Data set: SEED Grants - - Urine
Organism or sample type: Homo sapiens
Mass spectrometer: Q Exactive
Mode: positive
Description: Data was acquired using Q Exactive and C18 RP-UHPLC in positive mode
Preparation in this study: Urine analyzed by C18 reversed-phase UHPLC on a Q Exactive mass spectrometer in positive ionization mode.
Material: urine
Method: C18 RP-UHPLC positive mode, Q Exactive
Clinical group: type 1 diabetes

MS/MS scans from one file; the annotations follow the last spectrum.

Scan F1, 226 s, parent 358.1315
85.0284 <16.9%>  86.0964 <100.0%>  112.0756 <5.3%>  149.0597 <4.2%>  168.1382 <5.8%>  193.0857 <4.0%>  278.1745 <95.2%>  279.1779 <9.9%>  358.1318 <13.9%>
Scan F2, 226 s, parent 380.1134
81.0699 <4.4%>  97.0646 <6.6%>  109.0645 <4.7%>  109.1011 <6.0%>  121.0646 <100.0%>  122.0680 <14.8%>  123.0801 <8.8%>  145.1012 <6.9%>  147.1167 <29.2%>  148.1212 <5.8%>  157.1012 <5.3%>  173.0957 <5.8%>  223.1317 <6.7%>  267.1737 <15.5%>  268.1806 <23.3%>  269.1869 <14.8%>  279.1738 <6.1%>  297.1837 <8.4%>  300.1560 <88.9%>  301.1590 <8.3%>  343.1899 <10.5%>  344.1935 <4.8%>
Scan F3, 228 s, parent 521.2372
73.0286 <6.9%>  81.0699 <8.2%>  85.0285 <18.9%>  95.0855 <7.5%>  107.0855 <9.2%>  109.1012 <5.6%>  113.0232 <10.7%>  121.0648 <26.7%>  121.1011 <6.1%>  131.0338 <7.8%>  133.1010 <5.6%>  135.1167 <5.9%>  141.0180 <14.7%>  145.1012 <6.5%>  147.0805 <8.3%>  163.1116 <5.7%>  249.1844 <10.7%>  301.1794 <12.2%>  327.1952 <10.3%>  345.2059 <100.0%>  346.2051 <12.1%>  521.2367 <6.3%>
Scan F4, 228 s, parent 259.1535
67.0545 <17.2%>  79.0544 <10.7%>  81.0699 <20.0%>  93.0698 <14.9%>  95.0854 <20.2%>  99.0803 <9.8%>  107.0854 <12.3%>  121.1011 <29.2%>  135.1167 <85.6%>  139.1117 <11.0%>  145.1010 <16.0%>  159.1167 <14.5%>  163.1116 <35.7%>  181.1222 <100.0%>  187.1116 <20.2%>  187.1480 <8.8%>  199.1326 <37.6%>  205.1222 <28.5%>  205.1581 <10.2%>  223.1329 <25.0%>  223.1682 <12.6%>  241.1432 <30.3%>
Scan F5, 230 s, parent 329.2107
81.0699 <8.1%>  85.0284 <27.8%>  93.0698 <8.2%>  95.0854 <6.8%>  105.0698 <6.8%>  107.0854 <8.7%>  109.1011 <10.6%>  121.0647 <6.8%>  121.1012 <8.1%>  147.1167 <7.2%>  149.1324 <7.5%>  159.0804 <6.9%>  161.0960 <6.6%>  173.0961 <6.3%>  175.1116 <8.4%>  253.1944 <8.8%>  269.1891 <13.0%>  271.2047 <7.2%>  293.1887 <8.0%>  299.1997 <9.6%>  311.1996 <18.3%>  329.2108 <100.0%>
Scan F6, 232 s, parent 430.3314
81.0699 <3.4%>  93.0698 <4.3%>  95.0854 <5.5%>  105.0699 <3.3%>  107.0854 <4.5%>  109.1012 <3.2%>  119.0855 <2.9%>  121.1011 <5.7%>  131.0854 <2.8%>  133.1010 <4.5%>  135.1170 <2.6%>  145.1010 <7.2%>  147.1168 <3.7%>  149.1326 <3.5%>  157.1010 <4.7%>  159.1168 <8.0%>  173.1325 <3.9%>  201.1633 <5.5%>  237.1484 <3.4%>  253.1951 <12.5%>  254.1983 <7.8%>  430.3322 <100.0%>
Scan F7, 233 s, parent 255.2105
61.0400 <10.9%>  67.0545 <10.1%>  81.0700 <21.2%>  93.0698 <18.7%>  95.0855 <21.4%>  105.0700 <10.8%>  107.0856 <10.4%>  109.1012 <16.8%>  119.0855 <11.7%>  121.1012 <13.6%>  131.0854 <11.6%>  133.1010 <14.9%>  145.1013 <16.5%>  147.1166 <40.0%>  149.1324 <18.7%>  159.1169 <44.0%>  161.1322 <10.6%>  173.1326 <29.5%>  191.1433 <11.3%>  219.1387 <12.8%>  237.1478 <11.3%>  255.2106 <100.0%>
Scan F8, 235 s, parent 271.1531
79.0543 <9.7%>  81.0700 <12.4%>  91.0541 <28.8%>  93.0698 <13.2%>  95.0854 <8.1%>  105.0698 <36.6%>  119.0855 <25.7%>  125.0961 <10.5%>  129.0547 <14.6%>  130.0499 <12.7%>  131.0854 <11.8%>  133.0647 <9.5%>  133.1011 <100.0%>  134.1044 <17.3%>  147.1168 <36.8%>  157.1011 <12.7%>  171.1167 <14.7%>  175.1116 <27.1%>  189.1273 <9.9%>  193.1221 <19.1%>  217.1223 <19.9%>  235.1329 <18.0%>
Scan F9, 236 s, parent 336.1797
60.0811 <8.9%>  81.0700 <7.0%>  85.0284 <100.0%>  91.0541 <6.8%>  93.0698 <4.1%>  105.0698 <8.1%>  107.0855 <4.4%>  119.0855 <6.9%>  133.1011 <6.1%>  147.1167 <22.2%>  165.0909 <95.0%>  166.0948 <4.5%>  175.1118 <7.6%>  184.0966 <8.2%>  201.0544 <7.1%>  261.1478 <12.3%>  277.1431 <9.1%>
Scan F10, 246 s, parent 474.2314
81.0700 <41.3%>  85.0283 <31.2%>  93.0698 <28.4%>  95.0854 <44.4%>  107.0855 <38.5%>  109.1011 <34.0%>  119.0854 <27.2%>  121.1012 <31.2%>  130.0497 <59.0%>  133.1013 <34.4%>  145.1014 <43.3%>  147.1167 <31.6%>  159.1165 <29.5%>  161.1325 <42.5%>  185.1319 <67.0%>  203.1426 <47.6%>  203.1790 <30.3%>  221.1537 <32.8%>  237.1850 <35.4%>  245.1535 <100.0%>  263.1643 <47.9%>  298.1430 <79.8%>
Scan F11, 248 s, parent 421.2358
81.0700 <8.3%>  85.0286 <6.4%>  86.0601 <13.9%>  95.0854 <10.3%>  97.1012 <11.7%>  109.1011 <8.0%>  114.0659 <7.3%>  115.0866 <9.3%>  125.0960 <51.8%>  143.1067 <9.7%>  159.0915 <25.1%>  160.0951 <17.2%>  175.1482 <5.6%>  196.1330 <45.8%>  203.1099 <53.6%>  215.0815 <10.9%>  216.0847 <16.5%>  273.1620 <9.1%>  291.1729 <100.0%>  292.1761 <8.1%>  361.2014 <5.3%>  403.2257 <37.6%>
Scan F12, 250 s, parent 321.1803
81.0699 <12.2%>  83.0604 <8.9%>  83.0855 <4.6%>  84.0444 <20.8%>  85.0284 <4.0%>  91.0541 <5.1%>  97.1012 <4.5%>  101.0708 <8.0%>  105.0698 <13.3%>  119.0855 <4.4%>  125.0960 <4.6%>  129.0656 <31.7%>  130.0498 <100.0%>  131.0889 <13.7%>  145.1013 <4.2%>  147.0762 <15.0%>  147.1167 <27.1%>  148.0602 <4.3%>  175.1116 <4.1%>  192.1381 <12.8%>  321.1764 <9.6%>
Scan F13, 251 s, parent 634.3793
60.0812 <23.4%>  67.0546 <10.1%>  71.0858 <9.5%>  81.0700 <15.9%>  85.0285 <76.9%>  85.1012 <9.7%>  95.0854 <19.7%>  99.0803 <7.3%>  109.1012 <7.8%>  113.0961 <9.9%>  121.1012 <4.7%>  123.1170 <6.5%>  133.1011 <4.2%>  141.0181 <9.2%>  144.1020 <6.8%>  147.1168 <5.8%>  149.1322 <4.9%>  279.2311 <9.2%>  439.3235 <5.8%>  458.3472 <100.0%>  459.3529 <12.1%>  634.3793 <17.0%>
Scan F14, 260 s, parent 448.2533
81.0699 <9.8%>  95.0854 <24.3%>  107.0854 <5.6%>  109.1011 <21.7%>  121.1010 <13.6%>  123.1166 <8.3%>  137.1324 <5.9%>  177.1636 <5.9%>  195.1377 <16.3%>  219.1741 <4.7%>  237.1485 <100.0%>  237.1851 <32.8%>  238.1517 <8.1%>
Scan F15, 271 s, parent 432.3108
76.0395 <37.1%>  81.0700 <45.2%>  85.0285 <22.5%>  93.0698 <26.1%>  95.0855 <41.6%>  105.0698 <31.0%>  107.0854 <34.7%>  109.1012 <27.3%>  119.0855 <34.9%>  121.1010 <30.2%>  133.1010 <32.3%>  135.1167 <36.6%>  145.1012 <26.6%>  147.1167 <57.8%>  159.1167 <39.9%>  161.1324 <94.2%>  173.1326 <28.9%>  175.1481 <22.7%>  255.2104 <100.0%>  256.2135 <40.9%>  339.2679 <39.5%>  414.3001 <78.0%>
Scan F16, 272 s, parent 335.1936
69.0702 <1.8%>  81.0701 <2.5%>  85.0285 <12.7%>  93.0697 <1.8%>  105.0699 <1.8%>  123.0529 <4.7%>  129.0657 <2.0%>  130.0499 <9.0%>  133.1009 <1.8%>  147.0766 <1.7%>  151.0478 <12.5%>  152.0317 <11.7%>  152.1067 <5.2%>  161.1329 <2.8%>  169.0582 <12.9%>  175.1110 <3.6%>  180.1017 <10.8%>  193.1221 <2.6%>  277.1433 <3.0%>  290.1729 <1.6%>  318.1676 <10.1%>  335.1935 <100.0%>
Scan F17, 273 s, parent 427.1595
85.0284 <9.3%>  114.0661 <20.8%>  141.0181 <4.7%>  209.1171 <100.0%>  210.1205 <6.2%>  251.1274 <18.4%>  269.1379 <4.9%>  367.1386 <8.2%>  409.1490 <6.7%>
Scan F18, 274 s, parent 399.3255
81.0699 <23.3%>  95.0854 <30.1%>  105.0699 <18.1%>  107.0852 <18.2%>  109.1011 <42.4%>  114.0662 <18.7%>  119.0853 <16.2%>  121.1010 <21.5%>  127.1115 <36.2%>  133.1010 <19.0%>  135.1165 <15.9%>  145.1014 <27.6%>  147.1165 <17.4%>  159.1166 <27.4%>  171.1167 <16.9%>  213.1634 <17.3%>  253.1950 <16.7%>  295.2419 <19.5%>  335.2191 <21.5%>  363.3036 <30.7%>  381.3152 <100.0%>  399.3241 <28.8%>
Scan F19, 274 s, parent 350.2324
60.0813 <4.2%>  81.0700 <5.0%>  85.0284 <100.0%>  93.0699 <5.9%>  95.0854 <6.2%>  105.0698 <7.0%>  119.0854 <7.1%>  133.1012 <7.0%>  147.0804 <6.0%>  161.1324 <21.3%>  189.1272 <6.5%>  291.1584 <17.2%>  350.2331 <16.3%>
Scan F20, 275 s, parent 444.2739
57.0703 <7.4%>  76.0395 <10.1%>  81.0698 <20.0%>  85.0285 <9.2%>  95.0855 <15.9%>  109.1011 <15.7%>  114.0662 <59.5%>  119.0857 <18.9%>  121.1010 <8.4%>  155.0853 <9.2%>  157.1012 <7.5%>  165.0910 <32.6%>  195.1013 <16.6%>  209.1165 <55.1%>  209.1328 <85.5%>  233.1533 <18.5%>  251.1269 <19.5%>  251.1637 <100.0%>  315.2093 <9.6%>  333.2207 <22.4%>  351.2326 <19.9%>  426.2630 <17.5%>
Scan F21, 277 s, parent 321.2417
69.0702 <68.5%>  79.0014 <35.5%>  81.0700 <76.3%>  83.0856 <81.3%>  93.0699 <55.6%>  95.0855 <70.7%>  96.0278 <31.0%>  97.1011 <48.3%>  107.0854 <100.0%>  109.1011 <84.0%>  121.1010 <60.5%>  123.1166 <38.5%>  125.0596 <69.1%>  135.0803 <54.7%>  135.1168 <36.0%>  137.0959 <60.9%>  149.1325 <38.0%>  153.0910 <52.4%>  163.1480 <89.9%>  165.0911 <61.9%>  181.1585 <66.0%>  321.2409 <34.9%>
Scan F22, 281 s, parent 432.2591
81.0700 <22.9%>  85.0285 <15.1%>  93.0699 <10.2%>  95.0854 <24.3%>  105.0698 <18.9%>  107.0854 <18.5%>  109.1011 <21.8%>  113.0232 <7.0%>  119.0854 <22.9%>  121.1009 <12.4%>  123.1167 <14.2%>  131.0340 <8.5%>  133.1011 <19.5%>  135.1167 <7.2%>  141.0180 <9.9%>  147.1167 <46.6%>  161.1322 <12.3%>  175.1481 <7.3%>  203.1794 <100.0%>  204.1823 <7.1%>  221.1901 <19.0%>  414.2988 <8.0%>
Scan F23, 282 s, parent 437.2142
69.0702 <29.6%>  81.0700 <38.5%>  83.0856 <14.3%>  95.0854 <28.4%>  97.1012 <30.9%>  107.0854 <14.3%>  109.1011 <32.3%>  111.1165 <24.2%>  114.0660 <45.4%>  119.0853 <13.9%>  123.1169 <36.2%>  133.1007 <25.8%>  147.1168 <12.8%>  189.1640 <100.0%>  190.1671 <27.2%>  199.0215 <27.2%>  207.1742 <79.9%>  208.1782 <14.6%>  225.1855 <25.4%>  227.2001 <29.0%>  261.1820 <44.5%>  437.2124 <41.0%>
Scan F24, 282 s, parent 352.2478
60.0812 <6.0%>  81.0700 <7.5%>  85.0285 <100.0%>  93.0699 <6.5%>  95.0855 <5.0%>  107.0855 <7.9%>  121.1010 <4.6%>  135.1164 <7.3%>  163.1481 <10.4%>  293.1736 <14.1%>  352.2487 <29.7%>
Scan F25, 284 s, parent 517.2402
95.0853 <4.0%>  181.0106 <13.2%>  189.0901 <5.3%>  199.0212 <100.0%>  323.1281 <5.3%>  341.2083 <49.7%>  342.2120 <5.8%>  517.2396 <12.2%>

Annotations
F1 (358.1315): C16H24NO6S+; most likely C16H23NO6S as [M+H]+. No structure assigned.
Ranked candidates for C16H23NO6S [M+H]+: Desmethyltetrahydropiperine sulfate, O=C(CCCCc1ccc(O)c(OS(=O)(=O)O)c1)N1CCCCC1 0.42; O=C(CCCCc1ccc(OS(=O)(=O)O)c(O)c1)N1CCCCC1 (in silico) 0.07; none of these 0.51
Fragment ions: m/z 85.0284 C4H5O2+; m/z 86.0964 C5H12N+; m/z 112.0756 C6H10NO+; m/z 149.0597 C9H9O2+; m/z 168.1382 C10H18NO+; m/z 193.0857 C11H13O3+; m/z 278.1745 C16H24NO3+; m/z 358.1318 C16H24NO6S+ (precursor)
F2 (380.1134): C16H23NNaO6S+; most likely C16H23NO6S as [M+Na]+. No structure assigned. Another ion of the same compound would help confirm this.
Fragment ions: m/z 81.0699 C6H9+; m/z 97.0646 C6H9O+; m/z 109.0645 C7H9O+; m/z 109.1011 C8H13+; m/z 121.0646 C8H9O+; m/z 123.0801 C8H11O+; m/z 145.1012 C11H13+; m/z 147.1167 C11H15+; m/z 157.1012 C12H13+; m/z 173.0957 C12H13O+; m/z 223.1317 C13H19O3+; m/z 300.1560 C16H23NNaO3+
F3 (521.2372): C27H37O10+; most likely C27H36O10 as [M+H]+. No structure assigned.
Ranked candidates for C27H36O10 [M+H]+: CC12CCC(=O)C=C1CCC1C2C(=O)CC2(C)C(C(=O)COC3OC(C(=O)O)C(O)C(O)C3O)CCC12 (in silico) 0.09; CC12CCC(=O)C=C1C(=O)CC1C2CCC2(C)C(C(=O)COC3OC(C(=O)O)C(O)C(O)C3O)CCC12 0.03; CC12CCC(=O)C=C1CCC1C2C(=O)CC2(C)C(C(=O)COC(=O)C(O)C(O)C(O)C(O)C=O)CCC12 (in silico) 0.03; none of these 0.85
Fragment ions: m/z 73.0286 C3H5O2+; m/z 81.0699 C6H9+; m/z 85.0285 C4H5O2+; m/z 95.0855 C7H11+; m/z 107.0855 C8H11+; m/z 109.1012 C8H13+; m/z 113.0232 C5H5O3+; m/z 121.0648 C8H9O+; m/z 121.1011 C9H13+; m/z 131.0338 C5H7O4+; m/z 133.1010 C10H13+; m/z 135.1167 C10H15+; m/z 141.0180 C6H5O4+; m/z 145.1012 C11H13+; m/z 147.0805 C10H11O+; m/z 163.1116 C11H15O+; m/z 249.1844 C16H25O2+; m/z 301.1794 C19H25O3+; m/z 327.1952 C21H27O3+; m/z 345.2059 C21H29O4+; m/z 521.2367 C27H37O10+ (precursor)
F4 (259.1535): C13H23O5+; most likely C13H22O5 as [M+H]+. No structure assigned.
Ranked candidates for C13H22O5 [M+H]+: 7-[(2R,5R)-5-(carboxymethyl)oxolan-2-yl]heptanoic acid, O=C(O)CCCCCCC1CCC(CC(=O)O)O1 0.38; none of these 0.62
Fragment ions: m/z 67.0545 C5H7+; m/z 79.0544 C6H7+; m/z 81.0699 C6H9+; m/z 93.0698 C7H9+; m/z 95.0854 C7H11+; m/z 99.0803 C6H11O+; m/z 107.0854 C8H11+; m/z 121.1011 C9H13+; m/z 135.1167 C10H15+; m/z 139.1117 C9H15O+; m/z 145.1010 C11H13+; m/z 159.1167 C12H15+; m/z 163.1116 C11H15O+; m/z 181.1222 C11H17O2+; m/z 187.1116 C13H15O+; m/z 199.1326 C11H19O3+; m/z 205.1222 C13H17O2+; m/z 223.1329 C13H19O3+; m/z 241.1432 C13H21O4+
F5 (329.2107): Composition C21H29O3+; not identified further.
Fragment ions: m/z 81.0699 C6H9+; m/z 85.0284 C4H5O2+; m/z 93.0698 C7H9+; m/z 95.0854 C7H11+; m/z 105.0698 C8H9+; m/z 107.0854 C8H11+; m/z 109.1011 C8H13+; m/z 121.0647 C8H9O+; m/z 121.1012 C9H13+; m/z 147.1167 C11H15+; m/z 149.1324 C11H17+; m/z 159.0804 C11H11O+; m/z 161.0960 C11H13O+; m/z 173.0961 C12H13O+; m/z 175.1116 C12H15O+; m/z 253.1944 C19H25+; m/z 269.1891 C19H25O+; m/z 271.2047 C19H27O+; m/z 293.1887 C21H25O+; m/z 299.1997 C20H27O2+; m/z 311.1996 C21H27O2+; m/z 329.2108 C21H29O3+ (precursor)
F6 (430.3314): Composition C27H44NO3+; not identified further.
Fragment ions: m/z 81.0699 C6H9+; m/z 93.0698 C7H9+; m/z 95.0854 C7H11+; m/z 105.0699 C8H9+; m/z 107.0854 C8H11+; m/z 109.1012 C8H13+; m/z 119.0855 C9H11+; m/z 121.1011 C9H13+; m/z 131.0854 C10H11+; m/z 133.1010 C10H13+; m/z 135.1170 C10H15+; m/z 145.1010 C11H13+; m/z 147.1168 C11H15+; m/z 149.1326 C11H17+; m/z 157.1010 C12H13+; m/z 159.1168 C12H15+; m/z 173.1325 C13H17+; m/z 201.1633 C15H21+; m/z 237.1484 C14H21O3+; m/z 253.1951 C19H25+; m/z 430.3322 C27H44NO3+ (precursor)
F7 (255.2105): Composition C19H27+; not identified further.
Fragment ions: m/z 67.0545 C5H7+; m/z 81.0700 C6H9+; m/z 93.0698 C7H9+; m/z 95.0855 C7H11+; m/z 105.0700 C8H9+; m/z 107.0856 C8H11+; m/z 109.1012 C8H13+; m/z 119.0855 C9H11+; m/z 121.1012 C9H13+; m/z 131.0854 C10H11+; m/z 133.1010 C10H13+; m/z 145.1013 C11H13+; m/z 147.1166 C11H15+; m/z 149.1324 C11H17+; m/z 159.1169 C12H15+; m/z 161.1322 C12H17+; m/z 173.1326 C13H17+; m/z 255.2106 C19H27+ (precursor)
F8 (271.1531): Composition C14H23O5+; not identified further.
Fragment ions: m/z 79.0543 C6H7+; m/z 81.0700 C6H9+; m/z 91.0541 C7H7+; m/z 93.0698 C7H9+; m/z 95.0854 C7H11+; m/z 105.0698 C8H9+; m/z 119.0855 C9H11+; m/z 125.0961 C8H13O+; m/z 129.0547 C6H9O3+; m/z 131.0854 C10H11+; m/z 133.0647 C9H9O+; m/z 133.1011 C10H13+; m/z 147.1168 C11H15+; m/z 157.1011 C12H13+; m/z 171.1167 C13H15+; m/z 175.1116 C12H15O+; m/z 189.1273 C13H17O+; m/z 193.1221 C12H17O2+; m/z 217.1223 C14H17O2+; m/z 235.1329 C14H19O3+
F9 (336.1797): Composition C18H26NO5+; not identified further. Class: Carboxylic acids and derivatives.
Fragment ions: m/z 60.0811 C3H10N+; m/z 81.0700 C6H9+; m/z 85.0284 C4H5O2+; m/z 91.0541 C7H7+; m/z 93.0698 C7H9+; m/z 105.0698 C8H9+; m/z 107.0855 C8H11+; m/z 119.0855 C9H11+; m/z 133.1011 C10H13+; m/z 147.1167 C11H15+; m/z 165.0909 C10H13O2+; m/z 175.1118 C12H15O+; m/z 184.0966 C9H14NO3+; m/z 261.1478 C16H21O3+; m/z 277.1431 C16H21O4+
F10 (474.2314): Composition C22H36NO10+; not identified further.
Fragment ions: m/z 81.0700 C6H9+; m/z 85.0283 C4H5O2+; m/z 93.0698 C7H9+; m/z 95.0854 C7H11+; m/z 107.0855 C8H11+; m/z 109.1011 C8H13+; m/z 119.0854 C9H11+; m/z 121.1012 C9H13+; m/z 133.1013 C10H13+; m/z 145.1014 C11H13+; m/z 147.1167 C11H15+; m/z 159.1165 C12H15+; m/z 161.1325 C12H17+; m/z 185.1319 C14H17+; m/z 203.1426 C14H19O+; m/z 203.1790 C15H23+; m/z 221.1537 C14H21O2+; m/z 237.1850 C15H25O2+; m/z 245.1535 C16H21O2+; m/z 263.1643 C16H23O3+
F11 (421.2358): C19H37N2O6S+; most likely C19H36N2O6S as [M+H]+. No structure assigned.
Ranked candidates for C19H36N2O6S [M+H]+: CC(C)(CO)C(O)C(=O)NCCC(=O)NCCSC(=O)CCCCCCCO (in silico) 0.11; none of these 0.89
Fragment ions: m/z 81.0700 C6H9+; m/z 85.0286 C4H5O2+; m/z 86.0601 C4H8NO+; m/z 95.0854 C7H11+; m/z 97.1012 C7H13+; m/z 109.1011 C8H13+; m/z 115.0866 C5H11N2O+; m/z 125.0960 C8H13O+; m/z 143.1067 C8H15O2+; m/z 159.0915 C10H11N2+; m/z 175.1482 C13H19+; m/z 196.1330 C11H18NO2+; m/z 203.1099 C10H19O2S+; m/z 215.0815 C12H11N2O2+; m/z 216.0847 C13H14NS+; m/z 273.1620 C13H25N2O2S+; m/z 291.1729 C13H27N2O3S+; m/z 403.2257 C19H35N2O5S+
F12 (321.1803): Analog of FA 10:3 amide of glutamine; mass difference +26.0157, +C2H2. Ion C17H25N2O4+, neutral C17H24N2O4. Suggests C2H2 more (two carbons and a double bond). Treat the relationship as a lead only.
Fragment ions: m/z 81.0699 C6H9+; m/z 83.0604 C4H7N2+; m/z 84.0444 C4H6NO+; m/z 91.0541 C7H7+; m/z 101.0708 C4H9N2O+; m/z 105.0698 C8H9+; m/z 119.0855 C9H11+; m/z 129.0656 C5H9N2O2+; m/z 130.0498 C5H8NO3+; m/z 145.1013 C11H13+; m/z 147.0762 C5H11N2O3+; m/z 147.1167 C11H15+; m/z 175.1116 C12H15O+; m/z 192.1381 C12H18NO+
F13 (634.3793): C31H56NO12+; most likely C31H55NO12 as [M+H]+. No structure assigned.
Fragment ions: m/z 60.0812 C3H10N+; m/z 67.0546 C5H7+; m/z 71.0858 C5H11+; m/z 81.0700 C6H9+; m/z 85.0285 C4H5O2+; m/z 85.1012 C6H13+; m/z 95.0854 C7H11+; m/z 99.0803 C6H11O+; m/z 109.1012 C8H13+; m/z 113.0961 C7H13O+; m/z 121.1012 C9H13+; m/z 123.1170 C9H15+; m/z 133.1011 C10H13+; m/z 141.0181 C6H5O4+; m/z 144.1020 C7H14NO2+; m/z 147.1168 C11H15+; m/z 149.1322 C11H17+; m/z 279.2311 C18H31O2+; m/z 458.3472 C25H48NO6+; m/z 634.3793 C31H56NO12+ (precursor)
F14 (448.2533): C21H38NO9+; most likely C21H34O9 as [M+NH4]+. No structure assigned.
Fragment ions: m/z 81.0699 C6H9+; m/z 95.0854 C7H11+; m/z 107.0854 C8H11+; m/z 109.1011 C8H13+; m/z 121.1010 C9H13+; m/z 123.1166 C9H15+; m/z 137.1324 C10H17+; m/z 177.1636 C13H21+; m/z 195.1377 C12H19O2+; m/z 219.1741 C15H23O+; m/z 237.1485 C14H21O3+; m/z 237.1851 C15H25O2+
F15 (432.3108): Composition C26H42NO4+; not identified further.
Fragment ions: m/z 76.0395 C2H6NO2+; m/z 81.0700 C6H9+; m/z 85.0285 C4H5O2+; m/z 93.0698 C7H9+; m/z 95.0855 C7H11+; m/z 105.0698 C8H9+; m/z 107.0854 C8H11+; m/z 109.1012 C8H13+; m/z 119.0855 C9H11+; m/z 121.1010 C9H13+; m/z 133.1010 C10H13+; m/z 135.1167 C10H15+; m/z 145.1012 C11H13+; m/z 147.1167 C11H15+; m/z 159.1167 C12H15+; m/z 161.1324 C12H17+; m/z 173.1326 C13H17+; m/z 175.1481 C13H19+; m/z 255.2104 C19H27+; m/z 339.2679 C24H35O+; m/z 414.3001 C26H40NO3+
F16 (335.1936): C16H28N2NaO4+; most likely C16H28N2O4 as [M+Na]+. No structure assigned. Class: Carboxylic acids and derivatives.
Fragment ions: m/z 69.0702 C5H9+; m/z 81.0701 C6H9+; m/z 85.0285 C4H5O2+; m/z 93.0697 C7H9+; m/z 105.0699 C8H9+; m/z 123.0529 C4H8N2NaO+; m/z 129.0657 C5H9N2O2+; m/z 130.0499 C5H8NO3+; m/z 133.1009 C10H13+; m/z 147.0766 C5H11N2O3+; m/z 151.0478 C5H8N2NaO2+; m/z 152.0317 C5H7NNaO3+; m/z 152.1067 C9H14NO+; m/z 161.1329 C12H17+; m/z 169.0582 C5H10N2NaO3+; m/z 175.1110 C12H15O+; m/z 180.1017 C10H14NO2+; m/z 193.1221 C12H17O2+; m/z 290.1729 C15H25NNaO3+; m/z 318.1676 C16H25NNaO4+; m/z 335.1935 C16H28N2NaO4+ (precursor)
F17 (427.1595): Composition C20H27O10+; not identified further.
Fragment ions: m/z 85.0284 C4H5O2+; m/z 141.0181 C6H5O4+; m/z 209.1171 C12H17O3+; m/z 251.1274 C14H19O4+; m/z 269.1379 C14H21O5+; m/z 367.1386 C18H23O8+; m/z 409.1490 C20H25O9+
F18 (399.3255): Composition C27H43O2+; not identified further. Class: Steroids and steroid derivatives.
Fragment ions: m/z 81.0699 C6H9+; m/z 95.0854 C7H11+; m/z 105.0699 C8H9+; m/z 107.0852 C8H11+; m/z 109.1011 C8H13+; m/z 119.0853 C9H11+; m/z 121.1010 C9H13+; m/z 127.1115 C8H15O+; m/z 133.1010 C10H13+; m/z 135.1165 C10H15+; m/z 145.1014 C11H13+; m/z 147.1165 C11H15+; m/z 159.1166 C12H15+; m/z 171.1167 C13H15+; m/z 213.1634 C16H21+; m/z 253.1950 C19H25+; m/z 295.2419 C22H31+; m/z 363.3036 C27H39+; m/z 381.3152 C27H41O+; m/z 399.3241 C27H43O2+ (precursor)
F19 (350.2324): Composition C20H32NO4+; not identified further.
Fragment ions: m/z 60.0813 C3H10N+; m/z 81.0700 C6H9+; m/z 85.0284 C4H5O2+; m/z 93.0699 C7H9+; m/z 95.0854 C7H11+; m/z 105.0698 C8H9+; m/z 119.0854 C9H11+; m/z 133.1012 C10H13+; m/z 147.0804 C10H11O+; m/z 161.1324 C12H17+; m/z 189.1272 C13H17O+; m/z 291.1584 C17H23O4+; m/z 350.2331 C20H32NO4+ (precursor)
F20 (444.2739): Composition C26H38NO5+; not identified further. Class: Steroids and steroid derivatives.
Fragment ions: m/z 57.0703 C4H9+; m/z 76.0395 C2H6NO2+; m/z 81.0698 C6H9+; m/z 85.0285 C4H5O2+; m/z 95.0855 C7H11+; m/z 109.1011 C8H13+; m/z 119.0857 C9H11+; m/z 121.1010 C9H13+; m/z 155.0853 C12H11+; m/z 157.1012 C12H13+; m/z 165.0910 C10H13O2+; m/z 195.1013 C11H15O3+; m/z 209.1165 C12H17O3+; m/z 209.1328 C16H17+; m/z 233.1533 C15H21O2+; m/z 251.1269 C14H19O4+; m/z 251.1637 C15H23O3+; m/z 315.2093 C24H27+; m/z 333.2207 C24H29O+; m/z 351.2326 C24H31O2+; m/z 426.2630 C26H36NO4+
F21 (321.2417): Composition C20H33O3+; not identified further.
Ranked candidates for C20H32O3 [M+H]+: CCC(C)C=C(C)CC(C)CC(C)c1oc(=O)c(C)c(O)c1C 0.12; none of these 0.88
Fragment ions: m/z 69.0702 C5H9+; m/z 81.0700 C6H9+; m/z 83.0856 C6H11+; m/z 93.0699 C7H9+; m/z 95.0855 C7H11+; m/z 97.1011 C7H13+; m/z 107.0854 C8H11+; m/z 109.1011 C8H13+; m/z 121.1010 C9H13+; m/z 123.1166 C9H15+; m/z 125.0596 C7H9O2+; m/z 135.0803 C9H11O+; m/z 135.1168 C10H15+; m/z 137.0959 C9H13O+; m/z 149.1325 C11H17+; m/z 153.0910 C9H13O2+; m/z 163.1480 C12H19+; m/z 165.0911 C10H13O2+; m/z 181.1585 C12H21O+; m/z 321.2409 C20H33O3+ (precursor)
F22 (432.2591): C21H38NO8+; most likely C21H34O8 as [M+NH4]+. No structure assigned.
Fragment ions: m/z 81.0700 C6H9+; m/z 85.0285 C4H5O2+; m/z 93.0699 C7H9+; m/z 95.0854 C7H11+; m/z 105.0698 C8H9+; m/z 107.0854 C8H11+; m/z 109.1011 C8H13+; m/z 113.0232 C5H5O3+; m/z 119.0854 C9H11+; m/z 121.1009 C9H13+; m/z 123.1167 C9H15+; m/z 131.0340 C5H7O4+; m/z 133.1011 C10H13+; m/z 135.1167 C10H15+; m/z 141.0180 C6H5O4+; m/z 147.1167 C11H15+; m/z 161.1322 C12H17+; m/z 175.1481 C13H19+; m/z 203.1794 C15H23+; m/z 221.1901 C15H25O+
F23 (437.2142): C21H34NaO8+; most likely C21H34O8 as [M+Na]+. No structure assigned.
Fragment ions: m/z 69.0702 C5H9+; m/z 81.0700 C6H9+; m/z 83.0856 C6H11+; m/z 95.0854 C7H11+; m/z 97.1012 C7H13+; m/z 107.0854 C8H11+; m/z 109.1011 C8H13+; m/z 111.1165 C8H15+; m/z 119.0853 C9H11+; m/z 123.1169 C9H15+; m/z 133.1007 C10H13+; m/z 147.1168 C11H15+; m/z 189.1640 C14H21+; m/z 199.0215 C6H8NaO6+; m/z 207.1742 C14H23O+; m/z 225.1855 C14H25O2+; m/z 227.2001 C14H27O2+; m/z 261.1820 C15H26NaO2+; m/z 437.2124 C21H34NaO8+ (precursor)
F24 (352.2478): CAR 13:3, C20H33NO4, [M+H]+; acylcarnitine by its class-specific fragments.
Fragment ions: m/z 60.0812 C3H10N+; m/z 81.0700 C6H9+; m/z 85.0285 C4H5O2+; m/z 93.0699 C7H9+; m/z 95.0855 C7H11+; m/z 107.0855 C8H11+; m/z 121.1010 C9H13+; m/z 135.1164 C10H15+; m/z 163.1481 C12H19+; m/z 293.1736 C17H25O4+; m/z 352.2487 C20H34NO4+ (precursor)
F25 (517.2402): C26H38NaO9+; most likely C26H38O9 as [M+Na]+. No structure assigned.
Fragment ions: m/z 95.0853 C7H11+; m/z 181.0106 C6H6NaO5+; m/z 189.0901 C12H13O2+; m/z 199.0212 C6H8NaO6+; m/z 341.2083 C20H30NaO3+; m/z 517.2396 C26H38NaO9+ (precursor)
